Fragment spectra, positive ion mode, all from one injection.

add_spectrum(spectrumId=1, parentMz=405.1895, charge="1+", peak_mz=[105.070, 107.050, 124.074, 128.108, 131.049, 133.065, 135.080, 139.077, 161.060, 163.077, 167.071, 168.074, 173.060, 175.075, 179.071, 180.101, 181.051, 181.089, 187.076, 193.086, 205.089, 219.100, 233.074, 237.113, 247.085, 263.103, 263.137, 281.146, 387.178, 389.189, 391.208, 402.257, 403.186, 403.214, 403.263, 405.195], i=[3.5, 3.6, 3.4, 4.2, 4.1, 4.3, 4.6, 3.9, 11.0, 12.1, 100.0, 13.2, 3.7, 3.7, 4.3, 7.2, 5.4, 4.6, 3.5, 10.1, 4.1, 5.2, 3.8, 3.5, 4.5, 4.4, 3.4, 3.8, 3.6, 4.0, 6.4, 4.9, 3.7, 4.9, 4.4, 9.7], ann=["", "", "", "", "C9H7O+", "C9H9O+", "C9H11O+", "", "C10H9O2+", "C10H11O2+", "C9H11O3+", "", "", "", "C10H11O3+", "", "C9H9O4+", "", "", "C11H13O3+", "", "C13H15O3+", "", "", "", "", "", "", "", "", "", "", "", "", "", "precursor"])
Annotation: The ion is C22H29O7+. Confidence 1.00. Observed at 3.5 min.

add_spectrum(spectrumId=2, parentMz=195.1373, charge="1+", peak_mz=[67.055, 77.039, 79.054, 81.032, 81.070, 83.047, 91.054, 93.070, 95.049, 95.085, 97.063, 105.045, 105.070, 107.049, 107.086, 109.100, 110.974, 115.054, 117.070, 119.084, 121.103, 123.116, 128.986, 129.073, 130.078, 131.085, 133.100, 135.044, 135.080, 135.115, 145.019, 146.998, 149.133, 159.118, 173.049, 193.038], i=[18.5, 10.4, 51.0, 8.0, 100.0, 9.0, 78.9, 44.9, 23.3, 28.7, 5.6, 33.5, 33.7, 7.5, 35.1, 8.3, 13.4, 12.5, 12.4, 7.8, 6.8, 5.5, 16.5, 7.8, 5.1, 31.5, 24.4, 7.8, 10.3, 10.3, 5.9, 5.6, 15.5, 11.1, 5.2, 5.2], ann=["C5H7+", "C6H5+", "C6H7+", "C5H5O+", "C6H9+", "", "C7H7+", "C7H9+", "C6H7O+", "C7H11+", "", "", "C8H9+", "", "C8H11+", "C8H13+", "", "C9H7+", "C9H9+", "C9H11+", "C9H13+", "C9H15+", "", "", "", "C10H11+", "C10H13+", "", "C9H11O+", "C10H15+", "", "", "C11H17+", "C12H15+", "", ""])
Annotation: The ion is C12H19O2+. Confidence 1.00. Observed at 4.7 min.

add_spectrum(spectrumId=3, parentMz=219.1019, charge="1+", peak_mz=[91.055, 115.054, 116.061, 128.062, 129.070, 130.075, 131.050, 131.085, 134.097, 137.061, 141.070, 143.085, 144.058, 145.065, 146.071, 146.097, 155.059, 157.065, 158.073, 159.044, 159.080, 161.096, 162.093, 168.054, 169.066, 170.073, 173.060, 174.068, 175.075, 186.068, 187.069, 188.084, 189.092, 197.012, 201.093, 219.102], i=[9.9, 21.6, 16.6, 24.0, 68.4, 12.5, 23.4, 29.4, 8.0, 14.4, 43.5, 6.8, 16.8, 35.8, 12.1, 6.4, 10.8, 22.9, 45.5, 12.9, 22.7, 6.8, 15.6, 6.4, 16.9, 8.2, 16.9, 100.0, 22.9, 28.4, 6.9, 6.6, 31.0, 9.2, 18.9, 7.5], ann=["C7H7+", "C9H7+", "", "", "C10H9+", "", "C9H7O+", "C10H11+", "", "C8H9O2+", "C11H9+", "C11H11+", "", "C10H9O+", "", "", "", "C11H9O+", "", "C10H7O2+", "C11H11O+", "C11H13O+", "", "", "C12H9O+", "", "C11H9O2+", "", "C11H11O2+", "", "", "", "C12H13O2+", "", "C13H13O2+", "precursor"])
Annotation: The ion is C13H15O3+. Confidence 1.00. Observed at 3.4 min.

add_spectrum(spectrumId=4, parentMz=185.0814, charge="1+", peak_mz=[68.997, 77.040, 81.072, 91.055, 93.034, 94.042, 95.013, 95.050, 97.030, 99.044, 105.046, 107.047, 109.028, 110.036, 111.044, 112.017, 121.039, 121.065, 123.045, 124.054, 125.024, 125.060, 126.063, 127.039, 133.016, 139.040, 140.046, 141.054, 145.022, 153.056, 154.063, 155.034, 155.067, 156.039, 170.058, 183.090], i=[4.1, 4.2, 5.5, 4.5, 6.2, 5.0, 32.0, 17.9, 5.0, 9.7, 6.4, 6.5, 15.3, 61.6, 48.8, 9.7, 9.6, 6.0, 4.8, 4.5, 6.3, 100.0, 7.8, 82.7, 7.3, 95.4, 13.3, 3.9, 10.8, 45.9, 54.1, 55.7, 4.8, 4.3, 23.5, 5.2], ann=["C3HO2+", "C6H5+", "", "C7H7+", "C6H5O+", "", "C5H3O2+", "C6H7O+", "C5H5O2+", "C5H7O2+", "", "", "C6H5O2+", "", "C6H7O2+", "", "", "C8H9O+", "C7H7O2+", "", "C6H5O3+", "C7H9O2+", "", "C6H7O3+", "", "C7H7O3+", "", "", "", "C8H9O3+", "", "C7H7O4+", "", "", "", ""])
Annotation: Likely formula C9H12O4 ([M+H]+, ion C9H13O4+). Likely class: Phenols. Confidence 0.98. Observed at 2.9 min.
Ranked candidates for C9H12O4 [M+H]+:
3,4,5-Trimethoxyphenol, COc1cc(O)cc(OC)c1OC (0.37)
2,4,5-trimethoxyphenol, COc1cc(OC)c(OC)cc1O (0.06)
2,3,5-trimethoxyphenol, COc1cc(O)c(OC)c(OC)c1 (0.06)
something else (0.51)

add_spectrum(spectrumId=5, parentMz=314.1743, charge="1+", peak_mz=[105.033, 107.049, 108.053, 120.081, 133.065, 149.059, 150.092, 312.187], i=[8.1, 100.0, 5.2, 20.9, 5.1, 21.1, 10.2, 3.1], ann=["C7H5O+", "C7H7O+", "", "C8H10N+", "C9H9O+", "C9H9O2+", "C9H12NO+", ""])
Annotation: The ion is C19H24NO3+. Confidence 1.00. Observed at 3.2 min.

add_spectrum(spectrumId=6, parentMz=403.2440, charge="1+", peak_mz=[107.086, 133.102, 145.101, 147.116, 149.095, 157.102, 159.116, 161.096, 166.084, 180.101, 185.132, 195.116, 197.131, 211.147, 213.127, 225.126, 227.142, 241.121, 257.151, 263.179, 291.171, 297.182, 303.208, 309.182, 321.220, 322.223, 331.202, 339.229, 340.234, 349.213, 350.219, 367.223, 368.228, 385.233, 387.210, 403.248], i=[14.4, 12.7, 20.4, 30.6, 13.2, 17.0, 17.5, 14.2, 29.7, 47.0, 16.4, 19.0, 40.2, 33.7, 16.6, 14.9, 13.4, 19.5, 26.0, 14.0, 17.9, 12.6, 29.0, 15.2, 71.6, 23.0, 16.7, 70.0, 16.5, 63.2, 20.4, 100.0, 23.3, 21.7, 13.2, 12.8], ann=["C8H11+", "C10H13+", "C11H13+", "C11H15+", "C10H13O+", "C12H13+", "C12H15+", "C11H13O+", "", "", "C14H17+", "C15H15+", "C15H17+", "C16H19+", "C15H17O+", "C16H17O+", "C16H19O+", "C16H17O2+", "C17H21O2+", "", "C21H23O+", "C20H25O2+", "C23H27+", "C21H25O2+", "C23H29O+", "", "C24H27O+", "C23H31O2+", "", "C24H29O2+", "", "C24H31O3+", "", "", "", "precursor"])
Annotation: Likely formula C24H34O5 ([M+H]+, ion C24H35O5+). Likely class: Steroids and steroid derivatives. Confidence 0.92. Observed at 4.7 min.
Ranked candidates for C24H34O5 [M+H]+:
Dehydrocholic acid, CC(CCC(=O)O)C1CCC2C3C(=O)CC4CC(=O)CCC4(C)C3CC(=O)C12C (0.13)
CC(CCC(=O)O)C1CCC2C3CC(=O)C4CC(=O)CCC4(C)C3CC(=O)C12C (0.10)
something else (0.77)

add_spectrum(spectrumId=7, parentMz=190.0514, charge="1+", peak_mz=[89.039, 109.064, 116.050, 144.046, 146.059, 162.056, 163.060, 190.053], i=[8.6, 3.1, 18.2, 19.7, 3.6, 100.0, 5.6, 3.6], ann=["C7H5+", "", "", "", "", "C6H12NO2S+", "", "precursor"])
Annotation: Likely formula C7H11NO3S ([M+H]+, ion C7H12NO3S+). Likely class: Carboxylic acids and derivatives. Confidence 0.94. Observed at 1.1 min.
Ranked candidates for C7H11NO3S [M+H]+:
CC(NC1CCSC1=O)C(=O)O (0.11)
CC1(C)SCC(C(=O)O)N1C=O (0.10)
3-[formyl(methyl)amino]thiolane-3-carboxylic acid, CN(C=O)C1(C(=O)O)CCSC1 (0.05)
3-formyl-5,5-dimethyl-1,3-thiazolidine-4-carboxylic acid, CC1(C)SCN(C=O)C1C(=O)O (0.04)
6,6-dimethyl-5-oxothiomorpholine-3-carboxylic acid, CC1(C)SCC(C(=O)O)NC1=O (0.04)
something else (0.66)

add_spectrum(spectrumId=8, parentMz=250.1111, charge="1+", peak_mz=[81.068, 93.071, 105.068, 107.086, 109.101, 131.001, 134.045, 134.096, 149.010, 152.056, 165.023, 166.032, 167.025, 178.068, 182.049, 183.053, 184.042, 194.047, 206.064, 207.050, 213.080, 225.082, 231.091, 234.055], i=[4.7, 4.1, 3.5, 3.5, 3.2, 3.3, 28.7, 3.2, 3.5, 4.5, 15.1, 9.7, 3.6, 7.5, 100.0, 5.2, 5.0, 5.9, 5.0, 3.0, 3.6, 3.0, 5.1, 9.2], ann=["C6H9+", "C7H9+", "", "", "", "", "C5H4N5+", "", "", "", "C6H5N4S+", "", "", "", "C6H8N5S+", "", "", "", "", "", "", "", "", ""])
Annotation: Likely formula C11H15N5S ([M+H]+, ion C11H16N5S+). Likely class: Imidazopyrimidines. Confidence 0.92. Observed at 4.5 min.
Ranked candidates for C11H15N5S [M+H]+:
N-(3-methylbut-2-enyl)-2-methylsulfanyl-7H-purin-6-amine, CSc1nc(NCC=C(C)C)c2[nH]cnc2n1 (0.34)
something else (0.66)

add_spectrum(spectrumId=9, parentMz=468.3035, charge="1+", peak_mz=[83.060, 95.060, 109.101, 110.071, 111.074, 112.087, 125.096, 141.065, 155.107, 156.077, 157.080, 173.117, 180.101, 277.215, 295.225, 404.287, 422.299, 423.300, 424.312, 450.294, 465.243, 466.286, 468.304], i=[1.3, 2.1, 3.3, 35.7, 2.2, 2.2, 1.9, 1.2, 1.7, 37.1, 3.3, 1.2, 2.8, 2.6, 1.5, 1.2, 25.0, 8.4, 4.0, 1.5, 1.2, 1.3, 100.0], ann=["", "C5H7N2+", "C8H13+", "C5H8N3+", "", "C5H10N3+", "C8H13O+", "", "C9H15O2+", "C6H10N3O2+", "", "", "C10H14NO2+", "", "", "", "C23H40N3O4+", "", "", "C24H40N3O5+", "", "", "precursor"])
Annotation: Likely formula C24H41N3O6 ([M+H]+, ion C24H42N3O6+). Confidence 0.95. Observed at 4.0 min.

add_spectrum(spectrumId=10, parentMz=308.2200, charge="1+", peak_mz=[122.060, 123.067, 136.076, 178.123, 179.131, 192.138, 262.216, 290.210, 291.214, 308.221], i=[4.4, 2.9, 4.6, 2.1, 8.8, 3.1, 10.2, 63.6, 10.6, 100.0], ann=["C7H8NO+", "", "C8H10NO+", "", "", "C12H18NO+", "C17H28NO+", "C18H28NO2+", "", "precursor"])
Annotation: Likely formula C18H29NO3 ([M+H]+, ion C18H30NO3+). Likely class: Pyridines and derivatives. Confidence 1.00. Observed at 4.2 min.
Ranked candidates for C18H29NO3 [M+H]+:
1-hydroxy-12-(5-hydroxy-6-methylpyridin-2-yl)dodecan-6-one, Cc1nc(CCCCCCC(=O)CCCCCO)ccc1O (0.07)
CCCCCc1nc(CCCCCCCC(=O)O)ccc1O (in silico) (0.06)
something else (0.87)

add_spectrum(spectrumId=11, parentMz=407.2758, charge="1+", peak_mz=[95.085, 105.069, 107.085, 109.101, 119.085, 121.101, 131.085, 133.101, 143.085, 145.101, 147.116, 157.101, 159.117, 161.132, 171.116, 183.116, 185.132, 197.132, 199.147, 211.147, 213.163, 214.166, 225.163, 229.158, 231.173, 243.137, 245.152, 295.204, 307.240, 308.243, 323.235, 325.250, 335.234, 353.245, 354.249, 371.256], i=[10.2, 11.1, 12.7, 12.6, 13.1, 10.9, 14.1, 16.5, 13.4, 30.5, 25.2, 21.9, 30.4, 16.2, 16.0, 12.3, 14.7, 40.6, 25.1, 19.8, 71.2, 13.9, 14.4, 10.3, 12.3, 35.6, 10.7, 9.9, 72.0, 18.4, 11.0, 31.8, 35.6, 100.0, 29.4, 27.6], ann=["C7H11+", "C8H9+", "C8H11+", "C8H13+", "C9H11+", "C9H13+", "C10H11+", "C10H13+", "C11H11+", "C11H13+", "C11H15+", "C12H13+", "C12H15+", "C12H17+", "C13H15+", "C14H15+", "C14H17+", "C15H17+", "C15H19+", "C16H19+", "C16H21+", "", "", "C16H21O+", "C16H23O+", "", "C16H21O2+", "C21H27O+", "C23H31+", "", "C23H31O+", "C23H33O+", "C24H31O+", "C24H33O2+", "", "C24H35O3+"])
Annotation: 3-alpha-7-beta-12-keto, CC(CCC(=O)O)C1CCC2C3C(O)CC4CC(O)CCC4(C)C3CC(=O)C12C or a close isomer (C24H38O5, [M+H]+). Likely class: Steroids and steroid derivatives. Confidence 0.93. Observed at 4.4 min.
Ranked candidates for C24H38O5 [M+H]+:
3-alpha-7-beta-12-keto, CC(CCC(=O)O)C1CCC2C3C(O)CC4CC(O)CCC4(C)C3CC(=O)C12C (0.38)
CC(CCC(=O)O)C1CC(=O)C2C3CCC4CC(O)CCC4(C)C3CC(O)C12C (0.05)
something else (0.57)

add_spectrum(spectrumId=12, parentMz=144.0819, charge="1+", peak_mz=[84.962, 89.039, 90.047, 91.054, 95.048, 105.047, 115.055, 116.061, 117.060, 127.054, 128.056, 134.061, 142.068, 144.082], i=[11.4, 8.0, 5.8, 37.4, 5.4, 10.6, 57.5, 13.2, 43.1, 6.9, 8.8, 4.7, 13.3, 100.0], ann=["", "C7H5+", "", "C7H7+", "", "", "C9H7+", "", "", "C10H7+", "", "", "", "precursor"])
Annotation: The ion is C10H10N+. Likely class: Indoles and derivatives. Confidence 1.00. Observed at 1.2 min.

add_spectrum(spectrumId=13, parentMz=211.1687, charge="1+", peak_mz=[67.053, 79.054, 81.070, 83.086, 91.054, 93.070, 95.049, 95.085, 105.032, 105.069, 107.047, 107.086, 108.091, 109.065, 109.101, 110.105, 111.080, 119.085, 120.087, 121.101, 122.072, 123.080, 123.116, 125.097, 133.101, 135.082, 135.117, 137.097, 138.098, 139.110, 149.060, 149.134, 151.112, 151.146, 152.116, 193.159], i=[11.2, 14.6, 30.5, 5.9, 16.0, 17.8, 8.8, 33.4, 49.8, 28.3, 4.6, 33.7, 6.7, 28.1, 100.0, 6.2, 4.7, 24.9, 5.4, 12.7, 8.6, 31.9, 10.4, 6.3, 22.7, 8.3, 29.7, 24.2, 4.7, 4.9, 20.6, 4.5, 42.1, 10.6, 4.5, 10.1], ann=["C5H7+", "C6H7+", "C6H9+", "C6H11+", "C7H7+", "C7H9+", "C6H7O+", "C7H11+", "", "C8H9+", "", "C8H11+", "", "C7H9O+", "C8H13+", "", "C7H11O+", "", "", "C9H13+", "", "C8H11O+", "C9H15+", "C8H13O+", "C10H13+", "", "C10H15+", "C9H13O+", "", "", "", "C11H17+", "C10H15O+", "C11H19+", "", "C13H21O+"])
Annotation: Likely formula C13H22O2 ([M+H]+, ion C13H23O2+). Confidence 0.93. Observed at 4.1 min.

add_spectrum(spectrumId=14, parentMz=251.1244, charge="1+", peak_mz=[79.054, 81.068, 83.086, 91.052, 105.046, 105.071, 106.074, 107.085, 108.081, 109.063, 109.099, 119.083, 131.084, 133.016, 133.064, 135.115, 137.058, 143.085, 145.101, 147.082, 147.118, 149.057, 149.092, 153.020, 153.077, 157.017, 163.110, 165.088, 181.051, 183.035, 189.127, 193.052, 217.076, 229.038, 249.146, 251.124], i=[5.4, 7.6, 5.8, 7.9, 7.6, 14.9, 5.0, 6.7, 5.6, 9.6, 7.4, 13.3, 6.6, 5.2, 9.4, 7.6, 100.0, 8.4, 7.7, 8.1, 5.6, 5.6, 5.3, 6.1, 5.0, 5.3, 7.3, 5.7, 7.9, 6.0, 6.0, 7.6, 8.1, 6.0, 6.0, 17.1], ann=["C6H7+", "", "C6H11+", "", "", "C8H9+", "", "", "", "", "", "", "", "", "", "", "", "C11H11+", "C11H13+", "C10H11O+", "C11H15+", "C7H10NaO2+", "C8H14NaO+", "", "", "", "C9H16NaO+", "C8H14NaO2+", "", "", "C11H18NaO+", "", "", "", "", "precursor"])
Annotation: The ion is C12H20NaO4+. This ion alone may not settle the call. Confidence 0.96. Observed at 4.3 min.

add_spectrum(spectrumId=15, parentMz=146.0605, charge="1+", peak_mz=[84.083, 90.048, 91.055, 92.058, 105.034, 116.049, 117.057, 118.065, 119.070, 144.046], i=[3.8, 5.1, 100.0, 4.2, 6.0, 4.9, 66.9, 78.2, 5.3, 4.2], ann=["", "", "C7H7+", "", "C7H5O+", "C8H6N+", "", "C8H8N+", "", ""])
Annotation: The ion is C9H8NO+. Confidence 1.00. Observed at 3.2 min.

add_spectrum(spectrumId=16, parentMz=160.1347, charge="1+", peak_mz=[69.071, 70.069, 72.082, 83.048, 86.061, 86.098, 87.102, 88.077, 98.060, 98.098, 100.076, 101.059, 112.087, 142.087, 142.125, 158.092, 160.134], i=[4.1, 13.6, 17.1, 6.6, 6.2, 100.0, 9.0, 4.5, 7.7, 4.6, 21.1, 6.9, 9.7, 6.5, 15.0, 4.9, 11.1], ann=["C5H9+", "", "C4H10N+", "C5H7O+", "C4H8NO+", "C5H12N+", "", "C4H10NO+", "C5H8NO+", "C6H12N+", "C5H10NO+", "C5H9O2+", "", "", "", "", "precursor"])
Annotation: The ion is C8H18NO2+. Confidence 0.96. Observed at 0.4 min.

add_spectrum(spectrumId=17, parentMz=292.2255, charge="1+", peak_mz=[107.074, 108.080, 120.080, 121.090, 134.097, 163.135, 168.103, 176.143, 190.160, 246.220, 247.085, 247.223, 272.201, 274.215, 275.220, 290.210, 292.226], i=[2.4, 4.8, 5.5, 2.0, 1.8, 6.5, 4.9, 5.9, 2.5, 9.8, 3.3, 1.9, 1.9, 53.8, 8.3, 3.3, 100.0], ann=["", "C7H10N+", "C8H10N+", "", "", "", "C9H14NO2+", "C12H18N+", "C13H20N+", "C17H28N+", "", "", "", "C18H28NO+", "", "", "precursor"])
Annotation: Likely formula C18H29NO2 ([M+H]+, ion C18H30NO2+). Confidence 0.96. Observed at 4.2 min.

add_spectrum(spectrumId=18, parentMz=225.1238, charge="1+", peak_mz=[119.060, 121.077, 122.084, 123.091, 133.076, 134.086, 135.093, 146.084, 147.093, 148.100, 149.108, 151.087, 152.094, 153.103, 161.108, 162.112, 166.110, 174.986, 177.102, 179.119, 180.123, 181.052, 183.077, 189.103, 195.114, 206.119, 207.115, 225.124], i=[3.0, 9.6, 9.5, 7.9, 4.6, 4.8, 13.6, 5.6, 15.6, 30.8, 13.7, 4.0, 3.5, 23.0, 100.0, 8.9, 3.5, 5.3, 4.6, 60.0, 7.3, 7.7, 4.7, 3.7, 7.3, 3.2, 13.2, 11.6], ann=["", "C7H9N2+", "", "C7H11N2+", "C8H9N2+", "", "C8H11N2+", "", "C9H11N2+", "", "C9H13N2+", "", "", "C8H13N2O+", "C10H13N2+", "", "", "", "C10H13N2O+", "C10H15N2O+", "", "", "C8H11N2O3+", "", "C10H15N2O2+", "", "C11H15N2O2+", "precursor"])
Annotation: Likely formula C11H16N2O3 ([M+H]+, ion C11H17N2O3+). Confidence 0.95. Observed at 2.4 min.

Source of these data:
Sample origin: Homo sapiens
Mass spectrometer: impact
Material: Urine
Method: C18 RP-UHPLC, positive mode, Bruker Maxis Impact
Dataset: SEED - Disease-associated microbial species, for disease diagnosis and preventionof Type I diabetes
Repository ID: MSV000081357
